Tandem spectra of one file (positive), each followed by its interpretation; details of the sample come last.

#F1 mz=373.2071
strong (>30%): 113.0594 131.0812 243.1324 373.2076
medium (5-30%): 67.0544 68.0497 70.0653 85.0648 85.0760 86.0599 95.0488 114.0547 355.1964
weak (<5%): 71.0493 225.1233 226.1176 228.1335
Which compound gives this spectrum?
Likely formula C16H28N4O6 ([M+H]+, ion C16H29N4O6+). (p = 0.90). RT = 33 s.
Chance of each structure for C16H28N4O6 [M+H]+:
CC(=CC(=O)N(O)CCCC(N)C(=O)NC1CCCN(O)C1=O)CCO (in silico) (18%)
CC(=CC(=O)N(O)CCCC1NC(=O)C(CCCNO)NC1=O)CCO (in silico) (4%)
not listed (78%)
Assigned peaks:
373.2076: precursor
355.1964: C16H27N4O5+ (H2O lost)
243.1324: C11H19N2O4+ (C5H10N2O2 lost)
226.1176: C10H16N3O3+ (C6H13NO3 lost)
131.0812: C5H11N2O2+
114.0547: C5H8NO2+
113.0594: C6H9O2+
95.0488: C6H7O+
86.0599: C4H8NO+
85.0760: C4H9N2+
85.0648: C5H9O+
71.0493: C4H7O+
70.0653: C4H8N+
68.0497: C4H6N+
67.0544: C5H7+

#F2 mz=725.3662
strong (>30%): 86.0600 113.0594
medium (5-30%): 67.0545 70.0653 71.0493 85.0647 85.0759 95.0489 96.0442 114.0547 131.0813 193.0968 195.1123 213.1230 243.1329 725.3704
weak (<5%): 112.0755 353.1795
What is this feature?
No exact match. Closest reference: desferricoprogen B, CC(=CC(=O)N(O)CCCC(N)C(=O)OCCC(C)=CC(=O)N(O)CCCC1NC(=O)C(CCCN(O)C(=O)C=C(C)CCO)NC1=O)CCO ([M+H]+ 727.3872), shifted by -2.0157 (-H2). That gives C33H52N6O12 ([M+H]+). Probably two fewer hydrogens (one more ring or double bond); the site is not known. The link is tentative. RT = 161 s.
Assigned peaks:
725.3704: precursor
243.1329: C11H19N2O4+
131.0813: C5H11N2O2+
114.0547: C5H8NO2+
113.0594: C6H9O2+
112.0755: C6H10NO+
96.0442: C5H6NO+
95.0489: C6H7O+
86.0600: C4H8NO+
85.0759: C4H9N2+
85.0647: C5H9O+
71.0493: C4H7O+
70.0653: C4H8N+
67.0545: C5H7+

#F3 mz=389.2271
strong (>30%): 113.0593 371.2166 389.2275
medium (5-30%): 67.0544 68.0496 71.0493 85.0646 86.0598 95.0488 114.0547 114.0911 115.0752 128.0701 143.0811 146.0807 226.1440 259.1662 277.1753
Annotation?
Ion formula probably C18H33N2O7+. (p = 0.70). RT = 94 s.
Assigned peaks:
389.2275: precursor
371.2166: C18H31N2O6+ (H2O lost)
277.1753: C12H25N2O5+ (C6H8O2 lost)
226.1440: C12H20NO3+ (C6H13NO4 lost)
146.0807: C6H12NO3+
143.0811: C6H11N2O2+
128.0701: C6H10NO2+
115.0752: C6H11O2+
114.0911: C6H12NO+
114.0547: C5H8NO2+
113.0593: C6H9O2+
95.0488: C6H7O+
86.0598: C4H8NO+
85.0646: C5H9O+
71.0493: C4H7O+
68.0496: C4H6N+
67.0544: C5H7+

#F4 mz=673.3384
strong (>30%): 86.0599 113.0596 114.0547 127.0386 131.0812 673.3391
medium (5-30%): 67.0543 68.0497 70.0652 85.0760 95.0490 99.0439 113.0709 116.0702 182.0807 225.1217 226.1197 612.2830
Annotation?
Likely formula C29H48N6O12 ([M+H]+, ion C29H49N6O12+). Likely class: Carboxylic acids and derivatives. (p = 0.98). RT = 125 s.
Assigned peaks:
673.3391: precursor
182.0807: C9H12NO3+
131.0812: C5H11N2O2+
127.0386: C6H7O3+
116.0702: C5H10NO2+
114.0547: C5H8NO2+
113.0709: C5H9N2O+
113.0596: C6H9O2+
99.0439: C5H7O2+
95.0490: C6H7O+
86.0599: C4H8NO+
85.0760: C4H9N2+
70.0652: C4H8N+
68.0497: C4H6N+
67.0543: C5H7+

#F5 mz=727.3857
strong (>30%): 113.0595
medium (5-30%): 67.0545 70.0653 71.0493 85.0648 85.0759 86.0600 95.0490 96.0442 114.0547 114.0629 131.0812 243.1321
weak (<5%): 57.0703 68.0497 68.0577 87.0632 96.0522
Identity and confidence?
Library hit: desferricoprogen B; C33H54N6O12; [M+H]+; CC(=CC(=O)N(O)CCCC(N)C(=O)OCCC(C)=CC(=O)N(O)CCCC1NC(=O)C(CCCN(O)C(=O)C=C(C)CCO)NC1=O)CCO. Class: Carboxylic acids and derivatives. RT = 154 s.
Assigned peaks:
131.0812: C5H11N2O2+
114.0547: C5H8NO2+
113.0595: C6H9O2+ (*C(=O)C=C(C)CCO)
96.0442: C5H6NO+
95.0490: C6H7O+
86.0600: C4H8NO+
85.0759: C4H9N2+
85.0648: C5H9O+ (*C=C(C)CCO)
71.0493: C4H7O+
70.0653: C4H8N+
68.0497: C4H6N+
67.0545: C5H7+
57.0703: C4H9+

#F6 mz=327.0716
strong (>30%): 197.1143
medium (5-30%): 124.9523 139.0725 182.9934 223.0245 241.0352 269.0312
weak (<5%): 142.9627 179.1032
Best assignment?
Not annotated. RT = 108 s

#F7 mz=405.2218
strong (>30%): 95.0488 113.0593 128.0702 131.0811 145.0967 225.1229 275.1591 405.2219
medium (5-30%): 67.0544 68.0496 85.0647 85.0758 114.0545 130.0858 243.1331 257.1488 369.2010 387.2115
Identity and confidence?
Likely formula C18H32N2O8 ([M+H]+, ion C18H33N2O8+). (p = 0.94). RT = 138 s.
Chance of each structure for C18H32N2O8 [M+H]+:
COC(=O)C(CCCN(O)C(=O)C=C(C)CCO)NC(=O)CC(C)(O)CCO (in silico) (14%)
not listed (86%)
Assigned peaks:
405.2219: precursor
387.2115: C18H31N2O7+ (H2O lost)
369.2010: C18H29N2O6+ (2 H2O lost)
275.1591: C12H23N2O5+ (C6H10O3 lost)
257.1488: C12H21N2O4+ (C6H12O4 lost)
243.1331: C11H19N2O4+ (C7H14O4 lost)
225.1229: C11H17N2O3+ (C7H16O5 lost)
145.0967: C6H13N2O2+
131.0811: C5H11N2O2+
130.0858: C6H12NO2+
128.0702: C6H10NO2+
114.0545: C5H8NO2+
113.0593: C6H9O2+
95.0488: C6H7O+
85.0758: C4H9N2+
85.0647: C5H9O+
68.0496: C4H6N+
67.0544: C5H7+

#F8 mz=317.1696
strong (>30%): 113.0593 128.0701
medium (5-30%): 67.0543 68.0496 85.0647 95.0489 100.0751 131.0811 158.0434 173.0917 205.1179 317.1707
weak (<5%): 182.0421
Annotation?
Likely formula C14H24N2O6 ([M+H]+, ion C14H25N2O6+). Likely class: Carboxylic acids and derivatives. (p = 0.91). RT = 118 s.
Chance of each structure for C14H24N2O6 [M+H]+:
COC(=O)C(CCCN(O)C(=O)C=C(C)CCO)NC(C)=O (in silico) (17%)
CON(CCCC(NC(C)=O)C(=O)O)C(=O)C=C(C)CCO (in silico) (3%)
not listed (80%)
Assigned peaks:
317.1707: precursor
205.1179: C8H17N2O4+ (C6H8O2 lost)
173.0917: C7H13N2O3+ (C7H12O3 lost)
158.0434: C6H8NO4+ (C8H17NO2 lost)
131.0811: C5H11N2O2+ (C9H14O4 lost)
128.0701: C6H10NO2+ (C8H15NO4 lost)
113.0593: C6H9O2+
100.0751: C5H10NO+
95.0489: C6H7O+
85.0647: C5H9O+
68.0496: C4H6N+
67.0543: C5H7+

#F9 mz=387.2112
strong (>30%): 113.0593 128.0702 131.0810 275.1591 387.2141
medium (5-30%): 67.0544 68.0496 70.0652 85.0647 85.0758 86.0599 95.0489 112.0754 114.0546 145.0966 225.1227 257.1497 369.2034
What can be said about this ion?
Unknown. RT = 139 s

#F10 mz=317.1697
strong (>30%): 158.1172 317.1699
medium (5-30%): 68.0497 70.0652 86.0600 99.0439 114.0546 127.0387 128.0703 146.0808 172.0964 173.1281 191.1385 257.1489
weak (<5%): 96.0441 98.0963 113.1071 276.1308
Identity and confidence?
Likely formula C14H24N2O6 ([M+H]+, ion C14H25N2O6+). Likely class: Carboxylic acids and derivatives. (p = 0.96). RT = 46 s.
Assigned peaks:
317.1699: precursor
257.1489: C12H21N2O4+ (C2H4O2 lost)
191.1385: C8H19N2O3+ (C6H6O3 lost)
173.1281: C8H17N2O2+ (C6H8O4 lost)
172.0964: C8H14NO3+ (C6H11NO3 lost)
158.1172: C8H16NO2+ (C6H9NO4 lost)
146.0808: C6H12NO3+ (C8H13NO3 lost)
128.0703: C6H10NO2+ (C8H15NO4 lost)
127.0387: C6H7O3+ (C8H18N2O3 lost)
114.0546: C5H8NO2+
113.1071: C6H13N2+
99.0439: C5H7O2+
98.0963: C6H12N+
96.0441: C5H6NO+
86.0600: C4H8NO+
70.0652: C4H8N+
68.0497: C4H6N+

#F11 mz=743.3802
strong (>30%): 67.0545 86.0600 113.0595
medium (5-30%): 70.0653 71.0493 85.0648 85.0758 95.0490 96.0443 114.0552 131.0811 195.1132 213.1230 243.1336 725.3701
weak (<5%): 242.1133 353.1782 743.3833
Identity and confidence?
Likely formula C33H54N6O13 ([M+H]+, ion C33H55N6O13+). Likely class: Carboxylic acids and derivatives. (p = 0.97). RT = 149 s.
Assigned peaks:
743.3833: precursor
725.3701: C33H53N6O12+ (H2O lost)
243.1336: C11H19N2O4+
242.1133: C10H16N3O4+
213.1230: C10H17N2O3+
195.1132: C10H15N2O2+
131.0811: C5H11N2O2+
114.0552: C5H8NO2+
113.0595: C6H9O2+
96.0443: C5H6NO+
95.0490: C6H7O+
86.0600: C4H8NO+
85.0758: C4H9N2+
85.0648: C5H9O+
71.0493: C4H7O+
70.0653: C4H8N+
67.0545: C5H7+

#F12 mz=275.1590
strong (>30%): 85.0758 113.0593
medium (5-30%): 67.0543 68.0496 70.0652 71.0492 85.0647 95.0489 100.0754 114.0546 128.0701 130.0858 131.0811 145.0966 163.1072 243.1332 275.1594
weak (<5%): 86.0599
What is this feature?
The ion is C12H23N2O5+. Likely class: Carboxylic acids and derivatives. (p = 0.99). RT = 132 s.
Assigned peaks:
275.1594: precursor
243.1332: C11H19N2O4+ (CH4O lost)
163.1072: C6H15N2O3+ (C6H8O2 lost)
145.0966: C6H13N2O2+ (C6H10O3 lost)
131.0811: C5H11N2O2+ (C7H12O3 lost)
130.0858: C6H12NO2+ (C6H11NO3 lost)
128.0701: C6H10NO2+ (C6H13NO3 lost)
114.0546: C5H8NO2+ (C7H15NO3 lost)
113.0593: C6H9O2+ (C6H14N2O3 lost)
100.0754: C5H10NO+ (C7H13NO4 lost)
95.0489: C6H7O+ (C6H16N2O4 lost)
86.0599: C4H8NO+ (C8H15NO4 lost)
85.0758: C4H9N2+ (C8H14O5 lost)
85.0647: C5H9O+ (C7H14N2O4 lost)
71.0492: C4H7O+
70.0652: C4H8N+
68.0496: C4H6N+
67.0543: C5H7+

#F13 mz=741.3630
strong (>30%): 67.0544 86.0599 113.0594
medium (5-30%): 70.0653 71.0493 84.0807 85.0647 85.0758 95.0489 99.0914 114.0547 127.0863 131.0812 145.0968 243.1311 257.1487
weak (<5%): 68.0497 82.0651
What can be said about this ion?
The ion is C33H53N6O13+. Likely class: Carboxylic acids and derivatives. (p = 0.99). RT = 157 s.
Assigned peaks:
257.1487: C12H21N2O4+
145.0968: C6H13N2O2+
131.0812: C5H11N2O2+
127.0863: C6H11N2O+
114.0547: C5H8NO2+
113.0594: C6H9O2+
99.0914: C5H11N2+
95.0489: C6H7O+
86.0599: C4H8NO+
85.0758: C4H9N2+
85.0647: C5H9O+
84.0807: C5H10N+
82.0651: C5H8N+
71.0493: C4H7O+
70.0653: C4H8N+
68.0497: C4H6N+
67.0544: C5H7+

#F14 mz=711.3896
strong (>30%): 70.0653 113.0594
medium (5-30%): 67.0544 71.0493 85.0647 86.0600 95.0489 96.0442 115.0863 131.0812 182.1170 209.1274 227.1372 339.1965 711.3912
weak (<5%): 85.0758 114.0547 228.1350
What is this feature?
Level 3: related to the [M+H]+ ion of desferricoprogen B, CC(=CC(=O)N(O)CCCC(N)C(=O)OCCC(C)=CC(=O)N(O)CCCC1NC(=O)C(CCCN(O)C(=O)C=C(C)CCO)NC1=O)CCO, with -O (-15.9949 Da). So [M+H]+ of C33H54N6O11. Most simply one oxygen fewer (a deoxy form), position undetermined. The scaffold is a hypothesis. RT = 153 s.
Assigned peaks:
711.3912: precursor
339.1965: C11H27N6O6+
209.1274: C11H17N2O2+
182.1170: C10H16NO2+
131.0812: C5H11N2O2+
115.0863: C5H11N2O+
114.0547: C5H8NO2+
113.0594: C6H9O2+
96.0442: C5H6NO+
95.0489: C6H7O+
86.0600: C4H8NO+
85.0758: C4H9N2+
85.0647: C5H9O+
71.0493: C4H7O+
70.0653: C4H8N+
67.0544: C5H7+

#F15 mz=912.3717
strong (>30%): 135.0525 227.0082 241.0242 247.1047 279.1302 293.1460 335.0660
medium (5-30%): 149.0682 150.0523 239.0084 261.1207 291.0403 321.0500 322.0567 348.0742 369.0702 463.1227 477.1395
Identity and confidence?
Not annotated. RT = 36 s

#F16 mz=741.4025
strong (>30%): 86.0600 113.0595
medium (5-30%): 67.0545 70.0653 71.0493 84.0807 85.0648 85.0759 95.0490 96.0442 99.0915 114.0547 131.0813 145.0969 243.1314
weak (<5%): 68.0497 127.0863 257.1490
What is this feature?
The ion is C34H57N6O12+. Likely class: Carboxylic acids and derivatives. (p = 0.99). RT = 156 s.
Assigned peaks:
257.1490: C12H21N2O4+
145.0969: C6H13N2O2+
131.0813: C5H11N2O2+
127.0863: C6H11N2O+
114.0547: C5H8NO2+
113.0595: C6H9O2+
99.0915: C5H11N2+
96.0442: C5H6NO+
95.0490: C6H7O+
86.0600: C4H8NO+
85.0759: C4H9N2+
85.0648: C5H9O+
84.0807: C5H10N+
71.0493: C4H7O+
70.0653: C4H8N+
68.0497: C4H6N+
67.0545: C5H7+

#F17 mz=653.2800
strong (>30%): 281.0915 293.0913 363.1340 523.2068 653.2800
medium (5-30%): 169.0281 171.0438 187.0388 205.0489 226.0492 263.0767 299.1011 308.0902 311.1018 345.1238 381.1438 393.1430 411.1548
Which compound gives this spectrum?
Best formula C36H39F3N2O6 as [M+H]+; not identified further. RT = 151 s.
Assigned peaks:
653.2800: precursor
308.0902: C18H14NO4+
299.1011: C16H15N2O4+
263.0767: C11H12F3NO3+•
226.0492: C13H8NO3+
205.0489: C11H9O4+

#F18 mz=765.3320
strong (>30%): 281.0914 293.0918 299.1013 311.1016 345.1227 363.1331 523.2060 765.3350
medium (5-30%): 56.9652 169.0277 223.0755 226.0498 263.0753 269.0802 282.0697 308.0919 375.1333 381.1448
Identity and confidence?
Unknown. RT = 152 s

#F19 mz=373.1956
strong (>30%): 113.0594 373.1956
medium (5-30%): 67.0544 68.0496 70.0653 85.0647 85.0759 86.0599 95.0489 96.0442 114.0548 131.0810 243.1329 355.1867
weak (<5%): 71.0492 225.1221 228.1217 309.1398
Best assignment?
Likely formula C17H28N2O7 ([M+H]+, ion C17H29N2O7+). Likely class: Carboxylic acids and derivatives. (p = 0.94). RT = 121 s.
Chance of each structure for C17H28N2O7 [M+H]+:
CC(=CC(=O)N(O)CCCC(N)C(=O)OCCC(C)=CC(=O)O)CCO (in silico) (21%)
not listed (79%)
Assigned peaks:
373.1956: precursor
355.1867: C17H27N2O6+ (H2O lost)
243.1329: C11H19N2O4+ (C6H10O3 lost)
131.0810: C5H11N2O2+
114.0548: C5H8NO2+
113.0594: C6H9O2+
96.0442: C5H6NO+
95.0489: C6H7O+
86.0599: C4H8NO+
85.0759: C4H9N2+
85.0647: C5H9O+
71.0492: C4H7O+
70.0653: C4H8N+
68.0496: C4H6N+
67.0544: C5H7+

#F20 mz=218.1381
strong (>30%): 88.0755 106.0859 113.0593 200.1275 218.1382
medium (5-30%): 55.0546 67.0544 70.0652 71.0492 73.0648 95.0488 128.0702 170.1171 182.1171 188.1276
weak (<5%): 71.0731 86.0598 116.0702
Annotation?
The ion is C10H20NO4+. (p = 1.00). RT = 92 s.
Assigned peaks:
218.1382: precursor
200.1275: C10H18NO3+ (H2O lost)
188.1276: C9H18NO3+ (CH2O lost)
182.1171: C10H16NO2+ (2 H2O lost)
170.1171: C9H16NO2+ (CH4O2 lost)
128.0702: C6H10NO2+ (C4H10O2 lost)
113.0593: C6H9O2+ (C4H11NO2 lost)
106.0859: C4H12NO2+ (C6H8O2 lost)
95.0488: C6H7O+ (C4H13NO3 lost)
88.0755: C4H10NO+ (C6H10O3 lost)
73.0648: C4H9O+ (C6H11NO3 lost)
71.0492: C4H7O+ (C6H13NO3 lost)
70.0652: C4H8N+ (C6H12O4 lost)
67.0544: C5H7+ (C5H13NO4 lost)
55.0546: C4H7+ (C6H13NO4 lost)

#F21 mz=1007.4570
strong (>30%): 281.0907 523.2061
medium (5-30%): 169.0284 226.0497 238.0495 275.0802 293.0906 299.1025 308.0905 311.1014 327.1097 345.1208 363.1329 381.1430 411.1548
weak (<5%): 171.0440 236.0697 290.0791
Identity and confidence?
No annotation. RT = 133 s

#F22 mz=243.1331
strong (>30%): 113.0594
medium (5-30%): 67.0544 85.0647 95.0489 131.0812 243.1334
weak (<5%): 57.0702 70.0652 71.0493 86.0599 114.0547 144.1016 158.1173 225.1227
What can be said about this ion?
The ion is C11H19N2O4+. (p = 0.99). RT = 39 s.
Assigned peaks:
243.1334: precursor
131.0812: C5H11N2O2+ (C6H8O2 lost)
113.0594: C6H9O2+ (C5H10N2O2 lost)
95.0489: C6H7O+ (C5H12N2O3 lost)
85.0647: C5H9O+ (C6H10N2O3 lost)
71.0493: C4H7O+ (C7H12N2O3 lost)
70.0652: C4H8N+ (C7H11NO4 lost)
67.0544: C5H7+ (C6H12N2O4 lost)

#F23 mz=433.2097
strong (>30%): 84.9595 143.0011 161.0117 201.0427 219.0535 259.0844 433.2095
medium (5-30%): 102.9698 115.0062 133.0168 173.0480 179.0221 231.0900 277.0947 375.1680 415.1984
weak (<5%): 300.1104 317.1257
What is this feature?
Unknown. RT = 109 s

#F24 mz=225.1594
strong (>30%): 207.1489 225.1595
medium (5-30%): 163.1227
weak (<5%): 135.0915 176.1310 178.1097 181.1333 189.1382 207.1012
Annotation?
The ion is C12H21N2O2+. (p = 0.99). RT = 150 s.
Assigned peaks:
225.1595: precursor
207.1489: C12H19N2O+ (H2O lost)
189.1382: C12H17N2+ (2 H2O lost)
181.1333: C10H17N2O+ (C2H4O lost)
163.1227: C10H15N2+ (C2H6O2 lost)

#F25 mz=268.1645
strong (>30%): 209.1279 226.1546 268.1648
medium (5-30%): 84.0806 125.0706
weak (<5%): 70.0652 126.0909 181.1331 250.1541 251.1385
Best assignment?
Likely formula C13H21N3O3 ([M+H]+, ion C13H22N3O3+). Likely class: Carboxylic acids and derivatives. (p = 0.95). RT = 79 s.
Chance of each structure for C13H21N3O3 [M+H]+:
CC(=O)NCCCCC1NC(=O)C2CCCN2C1=O (in silico) (21%)
not listed (79%)
Assigned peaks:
268.1648: precursor
226.1546: C11H20N3O2+ (C2H2O lost)
209.1279: C11H17N2O2+ (C2H5NO lost)
126.0909: C7H12NO+ (C6H10N2O2 lost)
125.0706: C6H9N2O+ (C7H13NO2 lost)
84.0806: C5H10N+ (C8H12N2O3 lost)
70.0652: C4H8N+ (C9H14N2O3 lost)

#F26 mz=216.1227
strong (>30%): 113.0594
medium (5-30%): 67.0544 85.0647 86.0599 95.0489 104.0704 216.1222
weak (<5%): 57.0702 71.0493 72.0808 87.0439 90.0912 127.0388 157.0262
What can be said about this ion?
The ion is C10H18NO4+. Likely class: Carboxylic acids and derivatives. (p = 1.00). RT = 69 s.
Assigned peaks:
216.1222: precursor
113.0594: C6H9O2+ (C4H9NO2 lost)
104.0704: C4H10NO2+ (C6H8O2 lost)
95.0489: C6H7O+ (C4H11NO3 lost)
86.0599: C4H8NO+ (C6H10O3 lost)
85.0647: C5H9O+ (C5H9NO3 lost)
71.0493: C4H7O+ (C6H11NO3 lost)
67.0544: C5H7+ (C5H11NO4 lost)

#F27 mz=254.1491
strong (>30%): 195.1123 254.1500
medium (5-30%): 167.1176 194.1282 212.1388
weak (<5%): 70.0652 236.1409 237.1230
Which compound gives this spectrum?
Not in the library, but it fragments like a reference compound (CN(CCc1c[nH]cn1)C(CCC(=O)O)C(=O)O) offset by -1.9793 = +CH2 -O. That gives C12H19N3O3 ([M+H]+). The link is tentative. RT = 51 s.
Assigned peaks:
254.1500: precursor
212.1388: C10H18N3O2+ (C2H2O lost)
195.1123: C10H15N2O2+ (C2H5NO lost)
194.1282: C10H16N3O+ (C2H4O2 lost)
70.0652: C4H8N+ (C8H12N2O3 lost)

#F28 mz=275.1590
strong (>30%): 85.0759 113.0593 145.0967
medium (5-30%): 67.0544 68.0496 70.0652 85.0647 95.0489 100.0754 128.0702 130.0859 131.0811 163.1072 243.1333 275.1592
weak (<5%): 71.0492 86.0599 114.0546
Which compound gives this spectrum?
Likely formula C12H22N2O5 ([M+H]+, ion C12H23N2O5+). Likely class: Carboxylic acids and derivatives. (p = 0.98). RT = 31 s.
Chance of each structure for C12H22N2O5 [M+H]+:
COC(=O)C(N)CCCN(O)C(=O)C=C(C)CCO (in silico) (19%)
not listed (81%)
Assigned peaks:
275.1592: precursor
243.1333: C11H19N2O4+ (CH4O lost)
163.1072: C6H15N2O3+ (C6H8O2 lost)
145.0967: C6H13N2O2+ (C6H10O3 lost)
131.0811: C5H11N2O2+ (C7H12O3 lost)
130.0859: C6H12NO2+ (C6H11NO3 lost)
128.0702: C6H10NO2+ (C6H13NO3 lost)
114.0546: C5H8NO2+ (C7H15NO3 lost)
113.0593: C6H9O2+ (C6H14N2O3 lost)
100.0754: C5H10NO+ (C7H13NO4 lost)
95.0489: C6H7O+ (C6H16N2O4 lost)
85.0759: C4H9N2+ (C8H14O5 lost)
85.0647: C5H9O+ (C7H14N2O4 lost)
71.0492: C4H7O+
70.0652: C4H8N+
68.0496: C4H6N+
67.0544: C5H7+

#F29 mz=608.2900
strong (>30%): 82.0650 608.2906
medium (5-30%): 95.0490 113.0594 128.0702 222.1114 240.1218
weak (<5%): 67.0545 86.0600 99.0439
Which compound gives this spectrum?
Formula only (level 4): ion C27H46NO14+; adduct uncertain. RT = 135 s.
Assigned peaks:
608.2906: precursor
240.1218: C12H18NO4+
222.1114: C12H16NO3+
113.0594: C6H9O2+
95.0490: C6H7O+

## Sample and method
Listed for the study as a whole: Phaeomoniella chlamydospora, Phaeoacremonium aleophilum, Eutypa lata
Instrument: Q Exactive
Material: fungal culture extract
Title: Fungal Siderophores
Repository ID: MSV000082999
